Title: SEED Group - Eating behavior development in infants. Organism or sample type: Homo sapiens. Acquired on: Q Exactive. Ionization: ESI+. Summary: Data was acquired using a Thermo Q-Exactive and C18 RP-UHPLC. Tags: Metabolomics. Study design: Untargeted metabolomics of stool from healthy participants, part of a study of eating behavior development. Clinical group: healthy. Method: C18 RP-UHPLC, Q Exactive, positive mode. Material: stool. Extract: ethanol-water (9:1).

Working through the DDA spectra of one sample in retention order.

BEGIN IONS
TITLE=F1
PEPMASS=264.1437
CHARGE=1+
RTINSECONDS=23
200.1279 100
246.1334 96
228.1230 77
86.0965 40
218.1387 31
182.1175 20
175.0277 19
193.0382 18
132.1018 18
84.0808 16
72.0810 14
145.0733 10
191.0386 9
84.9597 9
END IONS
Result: Ion C11H22NO6+, likely [M+H]+ of C11H21NO6; structure open.
Fragment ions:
- 72.0810: C4H10N+
- 84.0808: C5H10N+
- 86.0965: C5H12N+
- 132.1018: C6H14NO2+
- 182.1175: C10H16NO2+ loss of CH6O4
- 200.1279: C10H18NO3+ loss of CH2O2 + H2O
- 218.1387: C10H20NO4+ loss of CH2O2
- 228.1230: C11H18NO4+ loss of 2 H2O
- 246.1334: C11H20NO5+ loss of H2O
Candidates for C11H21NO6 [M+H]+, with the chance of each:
- CC(C)CC(NCC(=O)C(O)C(O)CO)C(=O)O 19%
- CC(C)CC(NCC1(O)OCC(O)C1O)C(=O)O (in silico) 6%
- none of these 75%

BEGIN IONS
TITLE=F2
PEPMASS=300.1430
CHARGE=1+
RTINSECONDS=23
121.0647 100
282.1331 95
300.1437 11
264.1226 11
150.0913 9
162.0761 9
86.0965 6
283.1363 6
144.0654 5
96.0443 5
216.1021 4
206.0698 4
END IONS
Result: Ion C14H22NO6+, likely [M+H]+ of C14H21NO6; structure open.
Fragment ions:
- 86.0965: C5H12N+
- 96.0443: C5H6NO+
- 121.0647: C8H9O+
- 144.0654: C6H10NO3+
- 150.0913: C9H12NO+
- 162.0761: C6H12NO4+
- 216.1021: C13H14NO2+ loss of CH8O4
- 264.1226: C14H18NO4+ loss of 2 H2O
- 282.1331: C14H20NO5+ loss of H2O
- 300.1437: precursor
Candidates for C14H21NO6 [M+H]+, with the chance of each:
- Oc1ccc(CCNCC2(O)OCC(O)C(O)C2O)cc1 (in silico) 6%
- OCC1OC(O)(CNCCc2ccc(O)cc2)C(O)C1O (in silico) 5%
- none of these 89%

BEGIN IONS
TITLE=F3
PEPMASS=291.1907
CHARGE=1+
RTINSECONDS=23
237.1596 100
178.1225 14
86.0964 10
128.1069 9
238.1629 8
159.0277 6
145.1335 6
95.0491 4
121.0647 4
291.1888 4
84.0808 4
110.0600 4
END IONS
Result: Ion C13H27N2O5+, likely [M+H]+ of C13H26N2O5; structure open.
Fragment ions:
- 84.0808: C5H10N+
- 86.0964: C5H12N+
- 95.0491: C6H7O+
- 110.0600: C6H8NO+
- 121.0647: C8H9O+
- 128.1069: C7H14NO+
- 145.1335: C7H17N2O+
- 178.1225: C11H16NO+
- 237.1596: C13H21N2O2+ loss of 3 H2O
- 291.1888: precursor

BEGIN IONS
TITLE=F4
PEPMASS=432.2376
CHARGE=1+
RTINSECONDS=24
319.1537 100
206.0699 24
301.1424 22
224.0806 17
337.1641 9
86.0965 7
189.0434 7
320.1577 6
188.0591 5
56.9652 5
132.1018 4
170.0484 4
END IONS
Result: Unknown.

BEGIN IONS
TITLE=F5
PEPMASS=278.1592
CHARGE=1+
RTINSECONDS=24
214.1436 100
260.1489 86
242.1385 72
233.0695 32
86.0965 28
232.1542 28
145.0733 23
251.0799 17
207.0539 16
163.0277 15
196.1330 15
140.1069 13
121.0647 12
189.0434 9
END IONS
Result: Ion C12H24NO6+, likely [M+H]+ of C12H23NO6; structure open.
Fragment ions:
- 86.0965: C5H12N+
- 121.0647: C8H9O+
- 140.1069: C8H14NO+
- 196.1330: C11H18NO2+ loss of CH6O4
- 214.1436: C11H20NO3+ loss of CH2O2 + H2O
- 232.1542: C11H22NO4+ loss of CH2O2
- 242.1385: C12H20NO4+ loss of 2 H2O
- 260.1489: C12H22NO5+ loss of H2O

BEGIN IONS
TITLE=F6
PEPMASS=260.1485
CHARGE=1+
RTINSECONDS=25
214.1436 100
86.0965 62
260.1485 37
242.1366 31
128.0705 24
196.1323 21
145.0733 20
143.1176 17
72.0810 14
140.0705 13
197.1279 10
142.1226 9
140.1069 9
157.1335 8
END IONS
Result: Composition C12H22NO5+; not identified further.
Fragment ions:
- 72.0810: C4H10N+
- 86.0965: C5H12N+
- 128.0705: C6H10NO2+
- 140.0705: C7H10NO2+
- 140.1069: C8H14NO+
- 142.1226: C8H16NO+
- 196.1323: C11H18NO2+ loss of CH2O2 + H2O
- 214.1436: C11H20NO3+ loss of CH2O2
- 260.1485: precursor

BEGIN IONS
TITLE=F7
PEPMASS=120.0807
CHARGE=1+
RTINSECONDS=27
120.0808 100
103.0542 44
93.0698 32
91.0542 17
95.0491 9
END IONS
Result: Composition C8H10N+; not identified further.
Fragment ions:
- 91.0542: C7H7+ loss of CH3N
- 93.0698: C7H9+ loss of HCN
- 103.0542: C8H7+ loss of NH3
- 120.0808: precursor

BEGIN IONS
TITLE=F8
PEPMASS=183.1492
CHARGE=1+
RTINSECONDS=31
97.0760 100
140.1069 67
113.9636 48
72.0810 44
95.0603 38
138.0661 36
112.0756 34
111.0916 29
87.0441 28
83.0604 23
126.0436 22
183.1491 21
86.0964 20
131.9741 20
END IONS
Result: Composition C10H19N2O+; not identified further.
Fragment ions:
- 72.0810: C4H10N+
- 83.0604: C4H7N2+
- 86.0964: C5H12N+ loss of C5H7NO
- 95.0603: C5H7N2+ loss of C5H12O
- 97.0760: C5H9N2+ loss of C5H10O
- 111.0916: C6H11N2+ loss of C4H8O
- 112.0756: C6H10NO+ loss of C4H9N
- 140.1069: C8H14NO+ loss of C2H5N
- 183.1491: precursor

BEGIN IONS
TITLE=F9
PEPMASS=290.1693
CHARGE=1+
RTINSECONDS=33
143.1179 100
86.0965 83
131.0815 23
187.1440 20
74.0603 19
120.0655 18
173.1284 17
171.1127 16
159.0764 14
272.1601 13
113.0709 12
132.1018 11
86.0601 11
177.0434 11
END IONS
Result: Ion C12H24N3O5+, likely [M+H]+ of C12H23N3O5; structure open.
Fragment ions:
- 74.0603: C3H8NO+
- 86.0601: C4H8NO+
- 86.0965: C5H12N+
- 113.0709: C5H9N2O+
- 120.0655: C4H10NO3+
- 131.0815: C5H11N2O2+
- 132.1018: C6H14NO2+
- 143.1179: C7H15N2O+
- 159.0764: C6H11N2O3+
- 171.1127: C8H15N2O2+
- 173.1284: C8H17N2O2+
- 187.1440: C9H19N2O2+
- 272.1601: C12H22N3O4+ loss of H2O

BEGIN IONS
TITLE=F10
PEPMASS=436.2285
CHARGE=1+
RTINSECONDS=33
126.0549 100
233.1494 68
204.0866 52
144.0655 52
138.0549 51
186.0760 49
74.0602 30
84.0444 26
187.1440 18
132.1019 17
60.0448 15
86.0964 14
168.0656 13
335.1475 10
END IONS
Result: Ion C18H34N3O9+, likely [M+H]+ of C18H33N3O9; structure open. Likely class: Organooxygen compounds.
Fragment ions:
- 60.0448: C2H6NO+
- 74.0602: C3H8NO+
- 84.0444: C4H6NO+
- 86.0964: C5H12N+
- 126.0549: C6H8NO2+
- 132.1019: C6H14NO2+
- 138.0549: C7H8NO2+
- 144.0655: C6H10NO3+
- 168.0656: C8H10NO3+
- 186.0760: C8H12NO4+
- 187.1440: C9H19N2O2+
- 204.0866: C8H14NO5+
- 233.1494: C10H21N2O4+
- 335.1475: C16H21N3O5+•
Candidates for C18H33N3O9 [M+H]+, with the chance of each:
- CC(=O)NC1C(OC(C)C(N)C(=O)NC(CC(C)C)C(=O)O)OC(CO)C(O)C1O (in silico) 10%
- CCC(C)C(NC(=O)C(N)C(C)OC1OC(CO)C(O)C(O)C1NC(C)=O)C(=O)O (in silico) 6%
- none of these 84%

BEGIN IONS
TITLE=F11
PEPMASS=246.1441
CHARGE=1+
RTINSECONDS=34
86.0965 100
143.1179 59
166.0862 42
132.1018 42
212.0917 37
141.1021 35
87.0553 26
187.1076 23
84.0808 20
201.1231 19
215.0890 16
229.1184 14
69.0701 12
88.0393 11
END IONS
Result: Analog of aspartylleucine (CC(C)CC(NC(=O)C(N)CC(=O)O)C(=O)O); mass difference -0.9840, +HN -O. That gives C10H19N3O4 ([M+H]+). Treat the relationship as a lead only.
Fragment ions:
- 69.0701: C5H9+
- 84.0808: C5H10N+
- 86.0965: C5H12N+
- 87.0553: C3H7N2O+
- 88.0393: C3H6NO2+
- 132.1018: C6H14NO2+
- 141.1021: C7H13N2O+
- 143.1179: C7H15N2O+
- 166.0862: C9H12NO2+ loss of CH8N2O2
- 187.1076: C8H15N2O3+ loss of C2H5NO
- 201.1231: C9H17N2O3+ loss of CH3NO
- 229.1184: C10H17N2O4+ loss of NH3

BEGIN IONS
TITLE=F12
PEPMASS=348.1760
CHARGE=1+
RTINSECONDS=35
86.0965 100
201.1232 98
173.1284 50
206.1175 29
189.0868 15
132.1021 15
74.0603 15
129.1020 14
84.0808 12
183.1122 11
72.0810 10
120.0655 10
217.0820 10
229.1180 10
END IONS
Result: Ion C14H26N3O7+, likely [M+H]+ of C14H25N3O7; structure open.
Fragment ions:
- 72.0810: C4H10N+
- 74.0603: C3H8NO+
- 84.0808: C5H10N+
- 86.0965: C5H12N+
- 120.0655: C4H10NO3+
- 129.1020: C6H13N2O+
- 132.1021: C6H14NO2+
- 173.1284: C8H17N2O2+
- 183.1122: C9H15N2O2+
- 189.0868: C7H13N2O4+
- 201.1232: C9H17N2O3+
- 206.1175: C12H16NO2+
- 217.0820: C8H13N2O5+
- 229.1180: C10H17N2O4+

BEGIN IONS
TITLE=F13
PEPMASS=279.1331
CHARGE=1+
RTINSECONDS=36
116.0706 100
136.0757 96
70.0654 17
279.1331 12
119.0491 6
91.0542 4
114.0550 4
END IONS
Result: Level 2: tyrosyl-proline | C14H18N2O4 | [M+H]+ | NC(Cc1ccc(O)cc1)C(=O)N1CCCC1C(=O)O.
Fragment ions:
- 70.0654: C4H8N+ pyrrolinium (proline/pyrrolidine immonium)
- 91.0542: C7H7+ benzyl/tropylium
- 114.0550: C5H8NO2+ from *N1CCCC1C(=O)O
- 116.0706: C5H10NO2+ from *N1CCCC1C(=O)O
- 119.0491: C8H7O+
- 136.0757: C8H10NO+ tyrosine immonium
- 279.1331: precursor

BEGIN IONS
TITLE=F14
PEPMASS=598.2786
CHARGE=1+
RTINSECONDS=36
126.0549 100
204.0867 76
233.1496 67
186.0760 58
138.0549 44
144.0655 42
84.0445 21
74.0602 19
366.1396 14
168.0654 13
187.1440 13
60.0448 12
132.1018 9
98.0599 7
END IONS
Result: Ion C24H44N3O14+, likely [M+H]+ of C24H43N3O14; structure open.
Fragment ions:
- 60.0448: C2H6NO+
- 74.0602: C3H8NO+
- 84.0445: C4H6NO+
- 98.0599: C5H8NO+
- 126.0549: C6H8NO2+
- 132.1018: C6H14NO2+
- 138.0549: C7H8NO2+
- 144.0655: C6H10NO3+
- 168.0654: C8H10NO3+
- 186.0760: C8H12NO4+
- 187.1440: C9H19N2O2+
- 204.0867: C8H14NO5+
- 233.1496: C10H21N2O4+
- 366.1396: C14H24NO10+
Candidates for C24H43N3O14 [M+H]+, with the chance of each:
- CCC(C)C(NC(=O)C(N)C(C)OC1OC(CO)C(O)C(OC2OC(CO)C(O)C(O)C2O)C1NC(C)=O)C(=O)O (in silico) 8%
- CC(=O)NC1C(OC(C)C(N)C(=O)NC(CC(C)C)C(=O)O)OC(CO)C(O)C1OC1OC(CO)C(O)C(O)C1O (in silico) 4%
- none of these 88%

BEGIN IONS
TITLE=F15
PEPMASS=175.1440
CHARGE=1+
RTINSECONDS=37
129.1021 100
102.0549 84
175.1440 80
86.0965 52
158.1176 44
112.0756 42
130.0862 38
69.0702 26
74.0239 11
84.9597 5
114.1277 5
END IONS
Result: Ion C8H19N2O2+, likely [M+H]+ of C8H18N2O2; structure open.
Fragment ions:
- 69.0702: C5H9+
- 74.0239: C2H4NO2+
- 86.0965: C5H12N+ loss of C3H7NO2
- 102.0549: C4H8NO2+ loss of C4H11N
- 112.0756: C6H10NO+ loss of C2H9NO
- 114.1277: C7H16N+ loss of CH3NO2
- 129.1021: C6H13N2O+ loss of C2H6O
- 130.0862: C6H12NO2+ loss of C2H7N
- 158.1176: C8H16NO2+ loss of NH3
- 175.1440: precursor
Candidates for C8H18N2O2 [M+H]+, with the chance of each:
- ethyl N-(5-aminopentyl)carbamate, CCOC(=O)NCCCCCN 13%
- CC(O)C(=O)NCCCCCN (in silico) 7%
- none of these 80%

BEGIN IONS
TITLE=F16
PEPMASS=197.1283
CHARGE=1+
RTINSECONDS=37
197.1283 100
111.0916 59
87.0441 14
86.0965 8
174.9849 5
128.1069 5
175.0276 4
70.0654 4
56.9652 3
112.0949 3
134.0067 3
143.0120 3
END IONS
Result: Composition C10H17N2O2+; not identified further.
Fragment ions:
- 70.0654: C4H8N+
- 86.0965: C5H12N+
- 87.0441: C4H7O2+
- 111.0916: C6H11N2+ loss of C4H6O2
- 128.1069: C7H14NO+ loss of C3H3NO
- 197.1283: precursor

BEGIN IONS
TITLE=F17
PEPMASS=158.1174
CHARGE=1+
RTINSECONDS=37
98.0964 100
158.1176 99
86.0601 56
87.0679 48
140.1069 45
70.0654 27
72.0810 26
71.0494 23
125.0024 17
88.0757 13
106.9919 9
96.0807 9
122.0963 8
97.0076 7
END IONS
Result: Composition C8H16NO2+; not identified further.
Fragment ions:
- 70.0654: C4H8N+ loss of C4H8O2
- 71.0494: C4H7O+ loss of C4H9NO
- 72.0810: C4H10N+ loss of C4H6O2
- 86.0601: C4H8NO+ loss of C4H8O
- 88.0757: C4H10NO+ loss of C4H6O
- 96.0807: C6H10N+ loss of C2H6O2
- 98.0964: C6H12N+ loss of C2H4O2
- 122.0963: C8H12N+ loss of 2 H2O
- 140.1069: C8H14NO+ loss of H2O
- 158.1176: precursor

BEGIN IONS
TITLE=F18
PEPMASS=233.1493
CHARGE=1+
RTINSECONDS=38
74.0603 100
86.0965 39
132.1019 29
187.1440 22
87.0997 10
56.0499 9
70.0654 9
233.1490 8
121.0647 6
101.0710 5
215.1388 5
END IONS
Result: Composition C10H21N2O4+; not identified further.
Fragment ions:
- 56.0499: C3H6N+
- 70.0654: C4H8N+
- 74.0603: C3H8NO+
- 86.0965: C5H12N+
- 101.0710: C4H9N2O+
- 121.0647: C8H9O+
- 132.1019: C6H14NO2+
- 187.1440: C9H19N2O2+ loss of CH2O2
- 215.1388: C10H19N2O3+ loss of H2O
- 233.1490: precursor

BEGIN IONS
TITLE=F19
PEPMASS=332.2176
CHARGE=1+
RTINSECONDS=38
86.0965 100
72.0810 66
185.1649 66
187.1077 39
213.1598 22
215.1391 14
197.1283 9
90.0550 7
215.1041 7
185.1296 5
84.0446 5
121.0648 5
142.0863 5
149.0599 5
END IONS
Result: Ion C15H30N3O5+, likely [M+H]+ of C15H29N3O5; structure open.
Fragment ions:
- 72.0810: C4H10N+
- 84.0446: C4H6NO+
- 86.0965: C5H12N+
- 90.0550: C3H8NO2+
- 121.0648: C8H9O+
- 142.0863: C7H12NO2+
- 149.0599: C9H9O2+
- 185.1649: C10H21N2O+
- 187.1077: C8H15N2O3+
- 197.1283: C10H17N2O2+
- 213.1598: C11H21N2O2+
- 215.1391: C10H19N2O3+
Candidates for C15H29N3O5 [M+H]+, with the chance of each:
- Leu-Val-Thr, CC(C)CC(N)C(=O)NC(C(=O)NC(C(=O)O)C(C)O)C(C)C 9%
- Ile-Val-Thr, CCC(C)C(N)C(=O)NC(C(=O)NC(C(=O)O)C(C)O)C(C)C 3%
- none of these 88%

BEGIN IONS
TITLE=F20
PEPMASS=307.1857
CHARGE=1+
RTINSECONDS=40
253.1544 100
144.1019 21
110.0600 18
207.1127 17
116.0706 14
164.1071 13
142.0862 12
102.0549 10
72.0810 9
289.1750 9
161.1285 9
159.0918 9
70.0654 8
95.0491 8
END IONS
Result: Best ion formula, uncertain: C13H27N2O6+.
Fragment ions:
- 70.0654: C4H8N+
- 72.0810: C4H10N+
- 95.0491: C6H7O+
- 102.0549: C4H8NO2+
- 110.0600: C6H8NO+
- 116.0706: C5H10NO2+
- 142.0862: C7H12NO2+
- 144.1019: C7H14NO2+
- 159.0918: C10H11N2+
- 161.1285: C7H17N2O2+
- 164.1071: C10H14NO+
- 207.1127: C11H15N2O2+
- 253.1544: C13H21N2O3+ loss of 3 H2O
- 289.1750: C13H25N2O5+ loss of H2O

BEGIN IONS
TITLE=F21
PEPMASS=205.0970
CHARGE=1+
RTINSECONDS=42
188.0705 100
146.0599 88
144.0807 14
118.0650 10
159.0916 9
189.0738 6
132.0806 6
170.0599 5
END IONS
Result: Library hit: Tryptophan; C11H12N2O2; [M+H]+; NC(Cc1c[nH]c2ccccc12)C(=O)O. Ambiguous: O=C(O)CNCc1c[nH]c2ccccc12 fits too.
Fragment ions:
- 118.0650: C8H8N+ loss of C3H5NO2
- 132.0806: C9H10N+ loss of C2H3NO2
- 144.0807: C10H10N+ loss of CH3NO2
- 146.0599: C9H8NO+ loss of C2H5NO
- 159.0916: C10H11N2+ loss of CH2O2
- 170.0599: C11H8NO+ loss of H2O + NH3
- 188.0705: C11H10NO2+ loss of NH3

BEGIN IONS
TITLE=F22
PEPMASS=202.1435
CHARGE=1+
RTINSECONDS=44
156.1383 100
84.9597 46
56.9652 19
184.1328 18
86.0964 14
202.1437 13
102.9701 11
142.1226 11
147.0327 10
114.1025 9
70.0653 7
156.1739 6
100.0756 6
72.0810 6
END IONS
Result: Ion C10H20NO3+, likely [M+H]+ of C10H19NO3; structure open.
Fragment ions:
- 70.0653: C4H8N+
- 72.0810: C4H10N+
- 86.0964: C5H12N+
- 100.0756: C5H10NO+
- 142.1226: C8H16NO+ loss of C2H4O2
- 156.1383: C9H18NO+ loss of CH2O2
- 184.1328: C10H18NO2+ loss of H2O
- 202.1437: precursor

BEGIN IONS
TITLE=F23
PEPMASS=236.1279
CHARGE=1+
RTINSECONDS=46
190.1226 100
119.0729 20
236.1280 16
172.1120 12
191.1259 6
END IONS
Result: Ion C13H18NO3+, likely [M+H]+ of C13H17NO3; structure open.
Fragment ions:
- 119.0729: C8H9N+•
- 172.1120: C12H14N+ loss of CH2O2 + H2O
- 190.1226: C12H16NO+ loss of CH2O2
- 236.1280: precursor
Candidates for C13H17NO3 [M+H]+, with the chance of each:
- CC(=O)C(C)NC(Cc1ccccc1)C(=O)O (in silico) 19%
- none of these 81%

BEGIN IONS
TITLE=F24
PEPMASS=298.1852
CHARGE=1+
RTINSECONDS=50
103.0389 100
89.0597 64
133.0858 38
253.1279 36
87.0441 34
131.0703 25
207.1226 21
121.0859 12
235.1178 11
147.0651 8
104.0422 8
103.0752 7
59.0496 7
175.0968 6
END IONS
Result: Ion C12H28NO7+, likely [M+NH4]+ of C12H24O7; structure open.
Fragment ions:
- 59.0496: C3H7O+
- 87.0441: C4H7O2+
- 89.0597: C4H9O2+
- 103.0389: C4H7O3+
- 103.0752: C5H11O2+
- 121.0859: C5H13O3+
- 131.0703: C6H11O3+
- 147.0651: C6H11O4+
- 207.1226: C9H19O5+ loss of C3H9NO2
- 235.1178: C10H19O6+ loss of C2H9NO
- 253.1279: C10H21O7+ loss of C2H7N
Candidates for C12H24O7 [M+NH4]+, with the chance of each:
- CCOC(=O)COCCOCCOCCOCCO 48%
- none of these 52%

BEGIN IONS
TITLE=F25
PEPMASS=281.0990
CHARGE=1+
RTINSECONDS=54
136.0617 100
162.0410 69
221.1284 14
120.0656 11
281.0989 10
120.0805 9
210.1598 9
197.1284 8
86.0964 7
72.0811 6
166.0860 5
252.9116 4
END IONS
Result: Ion C10H13N6O4+, likely [M+H]+ of C10H12N6O4; structure open.
Fragment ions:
- 72.0811: C4H10N+
- 120.0656: C4H10NO3+
- 136.0617: C5H6N5+
- 162.0410: C6H4N5O+
- 281.0989: precursor
Candidates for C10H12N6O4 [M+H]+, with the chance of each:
- 3-hydroxy-2-(7H-purin-6-ylcarbamoylamino)butanoic acid, CC(O)C(NC(=O)Nc1ncnc2nc[nH]c12)C(=O)O 27%
- none of these 73%

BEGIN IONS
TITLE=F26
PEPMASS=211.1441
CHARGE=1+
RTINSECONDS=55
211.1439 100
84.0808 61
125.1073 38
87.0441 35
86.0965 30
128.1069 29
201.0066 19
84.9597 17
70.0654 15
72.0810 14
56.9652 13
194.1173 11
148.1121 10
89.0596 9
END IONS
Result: Composition C11H19N2O2+; not identified further.
Fragment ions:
- 70.0654: C4H8N+
- 72.0810: C4H10N+
- 84.0808: C5H10N+
- 86.0965: C5H12N+
- 87.0441: C4H7O2+
- 125.1073: C7H13N2+ loss of C4H6O2
- 128.1069: C7H14NO+ loss of C4H5NO
- 148.1121: C10H14N+ loss of CH5NO2
- 194.1173: C11H16NO2+ loss of NH3
- 211.1439: precursor

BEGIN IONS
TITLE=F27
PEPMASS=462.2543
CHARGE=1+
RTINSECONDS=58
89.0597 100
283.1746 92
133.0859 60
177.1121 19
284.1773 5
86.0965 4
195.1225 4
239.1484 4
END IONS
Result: Ion C18H40NO12+, likely [M+NH4]+ of C18H36O12; structure open.
Fragment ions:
- 89.0597: C4H9O2+
- 177.1121: C8H17O4+
- 195.1225: C8H19O5+
- 239.1484: C10H23O6+
- 283.1746: C12H27O7+
Candidates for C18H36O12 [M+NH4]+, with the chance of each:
- OCCOCCOCCOCCOCCOCCOC1OC(CO)C(O)C(O)C1O (in silico) 20%
- none of these 80%

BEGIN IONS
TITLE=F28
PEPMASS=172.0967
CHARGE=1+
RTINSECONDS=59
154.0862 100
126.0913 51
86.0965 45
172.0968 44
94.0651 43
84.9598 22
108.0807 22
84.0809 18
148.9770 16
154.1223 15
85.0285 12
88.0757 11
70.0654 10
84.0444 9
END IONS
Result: Ion C8H14NO3+, likely [M+H]+ of C8H13NO3; structure open.
Fragment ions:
- 70.0654: C4H8N+
- 84.0444: C4H6NO+ loss of C4H8O2
- 84.0809: C5H10N+ loss of C3H4O3
- 85.0285: C4H5O2+ loss of C4H9NO
- 86.0965: C5H12N+ loss of C3H2O3
- 88.0757: C4H10NO+ loss of C4H4O2
- 94.0651: C6H8N+ loss of C2H6O3
- 108.0807: C7H10N+ loss of CH2O2 + H2O
- 126.0913: C7H12NO+ loss of CH2O2
- 154.0862: C8H12NO2+ loss of H2O
- 172.0968: precursor
Candidates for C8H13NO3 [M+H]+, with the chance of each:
- 4-oxo-4-pyrrolidin-2-ylbutanoic acid, O=C(O)CCC(=O)C1CCCN1 11%
- CC(=O)C(=N)CCCCC(=O)O (in silico) 8%
- CC=CC(=O)C(N)CCC(=O)O (in silico) 5%
- none of these 76%

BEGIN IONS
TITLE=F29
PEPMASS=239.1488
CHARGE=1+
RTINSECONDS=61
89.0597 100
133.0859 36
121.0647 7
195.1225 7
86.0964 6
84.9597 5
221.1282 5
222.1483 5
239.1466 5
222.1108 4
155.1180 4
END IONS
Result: Composition C10H23O6+; not identified further. Possibly formed in the source.
Fragment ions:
- 89.0597: C4H9O2+
- 121.0647: C8H9O+
- 195.1225: C8H19O5+ loss of C2H4O
- 239.1466: precursor

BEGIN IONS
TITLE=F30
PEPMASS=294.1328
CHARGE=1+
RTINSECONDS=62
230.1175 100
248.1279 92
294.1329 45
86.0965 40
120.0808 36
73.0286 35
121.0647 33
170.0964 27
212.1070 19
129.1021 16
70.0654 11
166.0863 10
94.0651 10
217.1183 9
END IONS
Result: Ion C15H20NO5+, likely [M+H]+ of C15H19NO5; structure open.
Fragment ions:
- 70.0654: C4H8N+
- 73.0286: C3H5O2+
- 86.0965: C5H12N+
- 94.0651: C6H8N+
- 120.0808: C8H10N+
- 121.0647: C8H9O+
- 166.0863: C9H12NO2+
- 170.0964: C12H12N+
- 212.1070: C14H14NO+ loss of CH6O4
- 230.1175: C14H16NO2+ loss of CH2O2 + H2O
- 248.1279: C14H18NO3+ loss of CH2O2
- 294.1329: precursor
Candidates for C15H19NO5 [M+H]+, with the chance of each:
- 6-[(1-carboxy-2-phenylethyl)amino]-6-oxohexanoic acid, O=C(O)CCCCC(=O)NC(Cc1ccccc1)C(=O)O (in silico) 9%
- CC(=O)C(CCC(=O)O)NC(Cc1ccccc1)C(=O)O (in silico) 4%
- none of these 87%
